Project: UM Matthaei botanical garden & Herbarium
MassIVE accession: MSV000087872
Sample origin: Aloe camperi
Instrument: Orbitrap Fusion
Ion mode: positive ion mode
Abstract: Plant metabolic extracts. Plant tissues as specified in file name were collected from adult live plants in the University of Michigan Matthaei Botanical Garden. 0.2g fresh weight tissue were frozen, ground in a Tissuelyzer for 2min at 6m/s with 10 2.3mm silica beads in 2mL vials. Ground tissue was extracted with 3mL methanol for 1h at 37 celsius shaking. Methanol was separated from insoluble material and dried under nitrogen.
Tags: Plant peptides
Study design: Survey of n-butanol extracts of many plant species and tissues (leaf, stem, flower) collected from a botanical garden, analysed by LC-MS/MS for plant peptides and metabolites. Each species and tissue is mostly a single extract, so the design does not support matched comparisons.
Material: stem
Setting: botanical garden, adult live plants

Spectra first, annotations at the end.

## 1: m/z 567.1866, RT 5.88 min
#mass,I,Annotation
387.121,0.07,C24H19O5+ loss of C6H12O6
403.119,0.03,
415.116,0.66,C25H19O6+ loss of C5H12O5
416.126,0.03,
429.132,1.00,C26H21O6+ loss of C4H10O5
445.129,0.04,
459.141,0.05,
513.154,0.02,
531.163,0.02,
549.175,0.17,C30H29O10+ loss of H2O
567.184,0.20,C30H31O11+ precursor
## 2: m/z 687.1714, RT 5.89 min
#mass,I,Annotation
85.029,0.04,
479.112,0.11,C29H19O7+
489.096,0.69,C30H17O7+ loss of C6H14O7
492.083,0.03,
495.106,0.09,C29H19O8+ loss of C7H12O6
507.107,1.00,C30H19O8+ loss of C6H12O6
519.104,0.02,
525.117,0.19,C30H21O9+ loss of C6H10O5
## 3: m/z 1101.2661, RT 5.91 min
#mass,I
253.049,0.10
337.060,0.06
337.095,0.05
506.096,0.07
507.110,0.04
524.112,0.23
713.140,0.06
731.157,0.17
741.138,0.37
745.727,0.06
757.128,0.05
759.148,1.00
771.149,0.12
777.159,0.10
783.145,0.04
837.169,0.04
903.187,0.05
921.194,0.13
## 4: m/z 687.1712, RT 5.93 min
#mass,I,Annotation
85.029,0.04,
479.111,0.54,C29H19O7+
489.096,0.53,C30H17O7+ loss of C6H14O7
492.082,0.02,
495.106,0.08,C29H19O8+ loss of C7H12O6
507.106,1.00,C30H19O8+ loss of C6H12O6
525.117,0.15,C30H21O9+ loss of C6H10O5
531.109,0.02,
## 5: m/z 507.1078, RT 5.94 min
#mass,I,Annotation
461.102,0.08,C29H17O6+ loss of CH2O2
477.096,0.03,
479.112,1.00,C29H19O7+ loss of CO
489.096,0.62,C30H17O7+ loss of H2O
492.082,0.07,
507.107,0.53,C30H19O8+ precursor
## 6: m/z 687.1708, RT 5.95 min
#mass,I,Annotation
479.112,0.53,C29H19O7+
489.096,0.53,C30H17O7+ loss of C6H14O7
495.107,0.07,C29H19O8+ loss of C7H12O6
507.107,1.00,C30H19O8+ loss of C6H12O6
525.118,0.17,C30H21O9+ loss of C6H10O5
531.108,0.02,
## 7: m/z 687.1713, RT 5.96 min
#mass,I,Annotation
147.044,0.10,C9H7O2+
249.074,0.12,
337.038,0.16,
337.074,0.13,
479.113,0.54,C29H19O7+
489.096,0.56,C30H17O7+ loss of C6H14O7
507.106,1.00,C30H19O8+ loss of C6H12O6
525.117,0.14,C30H21O9+ loss of C6H10O5
## 8: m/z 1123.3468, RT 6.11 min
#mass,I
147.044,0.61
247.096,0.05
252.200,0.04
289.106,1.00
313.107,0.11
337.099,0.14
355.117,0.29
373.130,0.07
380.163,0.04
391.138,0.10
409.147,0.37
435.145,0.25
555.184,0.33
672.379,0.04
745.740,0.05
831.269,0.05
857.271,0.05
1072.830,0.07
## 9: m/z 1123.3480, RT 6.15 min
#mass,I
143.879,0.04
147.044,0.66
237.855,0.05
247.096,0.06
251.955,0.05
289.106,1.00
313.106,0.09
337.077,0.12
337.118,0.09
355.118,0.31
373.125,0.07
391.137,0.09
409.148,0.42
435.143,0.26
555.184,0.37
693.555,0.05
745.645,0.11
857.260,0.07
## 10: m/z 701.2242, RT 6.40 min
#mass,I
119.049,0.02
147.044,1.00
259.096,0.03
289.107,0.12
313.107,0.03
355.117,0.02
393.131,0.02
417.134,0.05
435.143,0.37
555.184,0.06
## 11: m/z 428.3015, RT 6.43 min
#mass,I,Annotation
60.045,0.51,C2H6NO+
81.070,0.14,C6H9+
86.060,0.06,C4H8NO+
95.086,0.09,C7H11+
97.101,0.07,C7H13+
114.055,0.26,C5H8NO2+
115.039,0.12,C5H7O3+
117.070,0.07,C9H9+
260.237,0.20,C18H30N+ loss of C5H12O6
261.222,0.31,C18H29O+ loss of C5H13NO5
278.247,0.28,C18H32NO+ loss of C5H10O5
296.259,0.13,C18H34NO2+ loss of C5H8O4
314.267,0.07,
337.185,0.15,
374.265,0.09,
392.279,0.17,C23H38NO4+ loss of 2 H2O
410.289,1.00,C23H40NO5+ loss of H2O
428.301,0.13,C23H42NO6+ precursor
## 12: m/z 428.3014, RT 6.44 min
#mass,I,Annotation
60.045,0.32,C2H6NO+
67.055,0.10,C5H7+
81.070,0.08,C6H9+
97.102,0.10,C7H13+
114.055,0.26,C5H8NO2+
115.039,0.12,C5H7O3+
131.086,0.11,C10H11+
260.237,0.28,C18H30N+ loss of C5H12O6
261.221,0.18,C18H29O+ loss of C5H13NO5
278.247,0.24,C18H32NO+ loss of C5H10O5
296.257,0.17,
314.269,0.09,C18H36NO3+ loss of C5H6O3
337.174,0.14,
337.211,0.16,
337.264,0.09,
392.279,0.14,C23H38NO4+ loss of 2 H2O
410.289,1.00,C23H40NO5+ loss of H2O
428.303,0.15,C23H42NO6+ precursor
## 13: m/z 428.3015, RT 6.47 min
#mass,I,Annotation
60.045,0.39,C2H6NO+
86.060,0.09,C4H8NO+
95.086,0.10,C7H11+
97.102,0.07,C7H13+
109.101,0.08,C8H13+
114.055,0.25,C5H8NO2+
132.065,0.07,C5H10NO3+
243.210,0.07,
260.237,0.44,C18H30N+ loss of C5H12O6
261.221,0.34,C18H29O+ loss of C5H13NO5
278.248,0.33,C18H32NO+ loss of C5H10O5
279.233,0.07,C18H31O2+ loss of C5H11NO4
296.258,0.24,C18H34NO2+ loss of C5H8O4
314.269,0.13,C18H36NO3+ loss of C5H6O3
374.269,0.09,C23H36NO3+ loss of 3 H2O
392.279,0.16,C23H38NO4+ loss of 2 H2O
410.289,1.00,C23H40NO5+ loss of H2O
428.299,0.19,C23H42NO6+ precursor
## 14: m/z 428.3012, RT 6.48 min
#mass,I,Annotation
60.045,0.38,C2H6NO+
95.086,0.09,C7H11+
97.101,0.11,C7H13+
114.055,0.26,C5H8NO2+
115.039,0.09,C5H7O3+
145.102,0.08,C11H13+
260.236,0.36,
261.221,0.29,C18H29O+ loss of C5H13NO5
278.248,0.34,C18H32NO+ loss of C5H10O5
296.258,0.19,C18H34NO2+ loss of C5H8O4
314.271,0.10,C18H36NO3+ loss of C5H6O3
320.955,0.07,
329.109,0.07,
337.184,0.18,
337.317,0.07,
392.279,0.21,C23H38NO4+ loss of 2 H2O
410.289,1.00,C23H40NO5+ loss of H2O
428.302,0.19,C23H42NO6+ precursor
## 15: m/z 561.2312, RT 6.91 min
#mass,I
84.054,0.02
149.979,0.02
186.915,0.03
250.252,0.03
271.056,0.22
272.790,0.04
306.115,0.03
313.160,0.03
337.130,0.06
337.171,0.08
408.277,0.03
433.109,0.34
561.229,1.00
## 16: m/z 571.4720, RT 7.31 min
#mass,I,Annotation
79.055,0.07,C6H7+
81.070,0.09,C6H9+
83.086,0.16,C6H11+
93.070,0.08,C7H9+
95.086,0.09,C7H11+
97.101,0.16,C7H13+
107.086,0.06,C8H11+
109.101,0.05,C8H13+
111.117,0.07,C8H15+
119.085,0.04,C9H11+
121.101,0.11,C9H13+
133.102,0.03,C10H13+
135.116,0.06,C10H15+
149.132,0.04,C11H17+
173.132,0.03,C13H17+
261.220,0.05,C18H29O+
317.249,0.03,C21H33O2+
571.471,1.00,C37H63O4+ precursor
## 17: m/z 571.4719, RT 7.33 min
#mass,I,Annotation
79.055,0.04,C6H7+
81.070,0.08,C6H9+
83.086,0.13,C6H11+
91.055,0.04,C7H7+
93.070,0.07,C7H9+
95.086,0.09,C7H11+
97.101,0.13,C7H13+
105.070,0.04,C8H9+
107.086,0.06,C8H11+
109.101,0.04,C8H13+
111.117,0.07,C8H15+
119.085,0.04,C9H11+
121.101,0.09,C9H13+
133.101,0.03,C10H13+
135.116,0.07,C10H15+
147.116,0.03,C11H15+
261.221,0.03,C18H29O+
571.471,1.00,C37H63O4+ precursor
## 18: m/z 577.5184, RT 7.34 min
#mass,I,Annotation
57.071,0.36,C4H9+
67.055,0.09,C5H7+
69.070,0.14,C5H9+
71.086,0.19,C5H11+
81.070,0.22,C6H9+
83.086,0.23,C6H11+
85.102,0.15,C6H13+
93.070,0.07,C7H9+
95.086,0.31,C7H11+
97.101,0.24,C7H13+
109.101,0.20,C8H13+
121.101,0.16,C9H13+
123.117,0.11,C9H15+
135.117,0.08,C10H15+
149.133,0.07,C11H17+
239.236,0.11,C16H31O+
265.253,0.13,C18H33O+
577.516,1.00,C37H69O4+ precursor
## 19: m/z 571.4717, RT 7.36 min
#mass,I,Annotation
79.055,0.05,C6H7+
81.070,0.07,C6H9+
83.086,0.12,C6H11+
93.070,0.09,C7H9+
95.086,0.08,C7H11+
97.101,0.15,C7H13+
105.070,0.03,C8H9+
107.086,0.07,C8H11+
109.101,0.05,C8H13+
111.117,0.06,C8H15+
119.085,0.03,C9H11+
121.101,0.10,C9H13+
125.133,0.03,C9H17+
133.101,0.03,C10H13+
135.117,0.07,C10H15+
149.132,0.04,C11H17+
261.220,0.04,
571.471,1.00,C37H63O4+ precursor
## 20: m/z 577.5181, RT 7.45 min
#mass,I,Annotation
57.071,0.27,C4H9+
67.055,0.09,C5H7+
69.071,0.16,C5H9+
71.086,0.21,C5H11+
81.070,0.30,C6H9+
83.086,0.31,C6H11+
85.102,0.17,C6H13+
95.086,0.37,C7H11+
97.102,0.20,C7H13+
109.101,0.23,C8H13+
111.117,0.11,C8H15+
121.101,0.10,C9H13+
135.117,0.11,C10H15+
239.237,0.09,C16H31O+
265.252,0.13,C18H33O+
337.181,0.08,
337.215,0.10,
577.517,1.00,C37H69O4+ precursor

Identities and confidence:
1 (567.1866): C30H31O11+ fits the precursor and fragments; [M+H]+ of C30H30O11. Structure not assigned.
2 (687.1714): Ion C36H31O14+, likely [M+H]+ of C36H30O14; structure open. Likely class: Anthracenes.
3 (1101.2661): No confident match or formula.
4 (687.1712): Ion C36H31O14+, likely [M+H]+ of C36H30O14; structure open. Likely class: Anthracenes. Estimated probability 0.96.
5 (507.1078): Ion C30H19O8+, likely [M+H]+ of C30H18O8; structure open. Estimated probability 0.97.
Chance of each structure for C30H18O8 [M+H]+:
- CC1=CC(=O)c2c(c(-c3ccc4c(c3O)C(=O)c3c(O)cc(C)cc3C4=O)c3cccc(O)c3c2O)C1=O: 0.13
- Cassiamin C, Cc1cc2c(c(O)c1-c1c(C)cc3c(c1O)C(=O)c1c(O)cccc1C3=O)C(=O)c1c(O)cccc1C2=O: 0.04
- none of these: 0.83
6 (687.1708): Ion C36H31O14+, likely [M+H]+ of C36H30O14; structure open. Likely class: Anthracenes.
7 (687.1713): Ion C36H31O14+, likely [M+H]+ of C36H30O14; structure open. Likely class: Anthracenes.
8 (1123.3468): No annotation.
9 (1123.3480): No confident match or formula.
10 (701.2242): Unassigned.
11 (428.3015): Composition C23H42NO6+; not identified further.
12 (428.3014): Composition C23H42NO6+; not identified further. Estimated probability 0.97.
13 (428.3015): Composition C23H42NO6+; not identified further. Estimated probability 0.97.
14 (428.3012): Composition C23H42NO6+; not identified further. Estimated probability 0.97.
15 (561.2312): No confident match or formula.
16 (571.4720): Composition C37H63O4+; not identified further. Likely class: Glycerolipids. Estimated probability 0.95.
17 (571.4719): Composition C37H63O4+; not identified further. Likely class: Glycerolipids. Estimated probability 0.99.
18 (577.5184): Composition C37H69O4+; not identified further. Likely class: Glycerolipids. Estimated probability 1.00.
19 (571.4717): Composition C37H63O4+; not identified further. Likely class: Glycerolipids.
20 (577.5181): Best ion formula, uncertain: C37H69O4+.
